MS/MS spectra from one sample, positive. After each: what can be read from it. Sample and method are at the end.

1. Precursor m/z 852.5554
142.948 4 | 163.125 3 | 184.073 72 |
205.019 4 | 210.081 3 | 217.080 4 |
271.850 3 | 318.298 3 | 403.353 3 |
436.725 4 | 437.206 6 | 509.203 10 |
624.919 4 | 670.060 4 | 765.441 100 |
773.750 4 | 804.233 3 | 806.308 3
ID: phosphatidylcholine; PC 42:11; C50H78NO8P; [M+H]+. Only the total of carbons and double bonds is known. RT = 47.9 min

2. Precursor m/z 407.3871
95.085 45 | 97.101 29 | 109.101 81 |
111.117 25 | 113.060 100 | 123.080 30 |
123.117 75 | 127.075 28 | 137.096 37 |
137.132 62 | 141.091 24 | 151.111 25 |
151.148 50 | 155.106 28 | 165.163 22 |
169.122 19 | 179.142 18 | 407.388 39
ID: The ion is C27H51O2+. RT = 48.5 min

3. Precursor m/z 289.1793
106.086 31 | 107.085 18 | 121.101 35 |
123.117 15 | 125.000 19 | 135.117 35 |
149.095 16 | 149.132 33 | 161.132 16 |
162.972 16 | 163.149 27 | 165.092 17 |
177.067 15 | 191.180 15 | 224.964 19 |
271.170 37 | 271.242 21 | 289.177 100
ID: The ion is C18H25O3+. RT = 48.7 min.
Possible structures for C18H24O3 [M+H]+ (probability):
  Psoracorylifol C, C=CC1(C)CCC2(C(C)C)OC(c3ccc(O)cc3)C1O2 0.13
  7alpha-hydroxy-17beta-estradiol, CC12CCC3c4ccc(O)cc4CC(O)C3C1CCC2O 0.04
  5-[(3,5-dimethyl-1-adamantyl)oxy]benzene-1,3-diol, CC12CC3CC(C)(C1)CC(Oc1cc(O)cc(O)c1)(C3)C2 0.03
  none of these 0.80

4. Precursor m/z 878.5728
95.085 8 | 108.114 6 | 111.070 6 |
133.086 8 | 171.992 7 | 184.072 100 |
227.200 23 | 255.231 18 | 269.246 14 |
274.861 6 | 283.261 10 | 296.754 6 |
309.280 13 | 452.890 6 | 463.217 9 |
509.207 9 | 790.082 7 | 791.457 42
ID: Main product ions: 255.231 C16H31O2+, 227.200 C14H27O2+, 184.072 C5H15NO4P+. Lipid: PC 44:12 (C52H80NO8P, [M+H]+). Only the total of carbons and double bonds is known. RT = 48.9 min

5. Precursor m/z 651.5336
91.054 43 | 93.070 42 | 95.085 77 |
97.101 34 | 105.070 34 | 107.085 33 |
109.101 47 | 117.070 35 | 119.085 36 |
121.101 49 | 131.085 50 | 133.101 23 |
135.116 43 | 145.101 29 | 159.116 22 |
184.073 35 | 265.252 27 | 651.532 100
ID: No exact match. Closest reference: DG 36:6 ([M+H-H2O]+ 595.4721), shifted by +56.0626 (+C4H8). That gives C43H71O4+. The formula is firmer than the structure. RT = 49.0 min

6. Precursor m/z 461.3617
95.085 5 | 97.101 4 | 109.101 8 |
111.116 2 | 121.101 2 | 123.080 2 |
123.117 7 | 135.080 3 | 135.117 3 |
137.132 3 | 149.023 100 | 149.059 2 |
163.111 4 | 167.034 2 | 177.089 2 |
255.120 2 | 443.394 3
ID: Main product ions: 149.023 C8H5O3+, 109.101 C8H13+. The ion is C29H49O4+. Likely class: Benzene and substituted derivatives. RT = 49.8 min

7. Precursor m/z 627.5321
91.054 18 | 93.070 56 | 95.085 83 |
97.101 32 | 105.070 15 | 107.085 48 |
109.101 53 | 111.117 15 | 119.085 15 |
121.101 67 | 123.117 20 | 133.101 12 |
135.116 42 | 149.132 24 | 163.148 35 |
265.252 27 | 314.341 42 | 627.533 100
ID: Fragment formulas: 135.116 C10H15+, 121.101 C9H13+, 109.101 C8H13+, 107.085 C8H11+, 95.085 C7H11+, 93.070 C7H9+. C41H71O4+; most likely C41H72O5 as [M+H-H2O]+. No structure assigned. Likely class: Glycerolipids. RT = 49.8 min

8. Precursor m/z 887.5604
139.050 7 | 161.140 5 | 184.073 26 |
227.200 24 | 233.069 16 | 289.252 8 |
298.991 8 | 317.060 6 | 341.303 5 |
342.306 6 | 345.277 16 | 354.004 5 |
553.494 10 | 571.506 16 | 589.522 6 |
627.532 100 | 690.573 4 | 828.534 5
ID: C47H84O13P+; most likely C47H83O13P as [M+H]+. No structure assigned. Likely class: Glycerophospholipids. RT = 50.0 min

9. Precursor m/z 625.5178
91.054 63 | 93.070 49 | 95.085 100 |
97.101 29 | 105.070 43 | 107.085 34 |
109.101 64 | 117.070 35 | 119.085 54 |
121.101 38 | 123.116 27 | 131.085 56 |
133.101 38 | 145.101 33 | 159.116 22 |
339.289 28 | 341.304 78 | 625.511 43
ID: C41H69O4+; most likely C41H70O5 as [M+H-H2O]+. No structure assigned. Likely class: Glycerolipids. RT = 50.2 min

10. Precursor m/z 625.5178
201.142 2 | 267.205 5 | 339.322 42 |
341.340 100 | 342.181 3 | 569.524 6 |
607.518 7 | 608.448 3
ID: The ion is C39H70NaO4+. Another ion of the same compound would help confirm this. RT = 50.2 min

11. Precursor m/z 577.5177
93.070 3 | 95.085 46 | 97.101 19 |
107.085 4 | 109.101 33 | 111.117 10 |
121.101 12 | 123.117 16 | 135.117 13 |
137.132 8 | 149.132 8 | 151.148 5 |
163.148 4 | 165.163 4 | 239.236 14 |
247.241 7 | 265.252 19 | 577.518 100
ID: The ion is C37H69O4+. Likely class: Glycerolipids. RT = 50.4 min

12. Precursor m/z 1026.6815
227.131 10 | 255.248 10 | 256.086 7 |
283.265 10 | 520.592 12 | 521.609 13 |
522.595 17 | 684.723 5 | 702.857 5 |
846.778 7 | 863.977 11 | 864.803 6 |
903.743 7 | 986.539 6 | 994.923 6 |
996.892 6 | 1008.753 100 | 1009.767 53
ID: No confident match or formula. RT = 51.1 min

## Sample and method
Organism or sample type: Homo sapiens
Acquired on: LTQ Orbitrap Velos
Preparation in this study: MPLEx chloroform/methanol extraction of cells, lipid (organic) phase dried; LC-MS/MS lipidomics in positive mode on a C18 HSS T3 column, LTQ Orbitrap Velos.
Treatment: mock infection (control)
Time: 36 h
Method: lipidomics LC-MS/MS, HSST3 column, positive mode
Material: primary lung fibroblasts
Study: Primary human fibroblasts Lipidome response to an icMERS coronavirus (GNPS)
Accession: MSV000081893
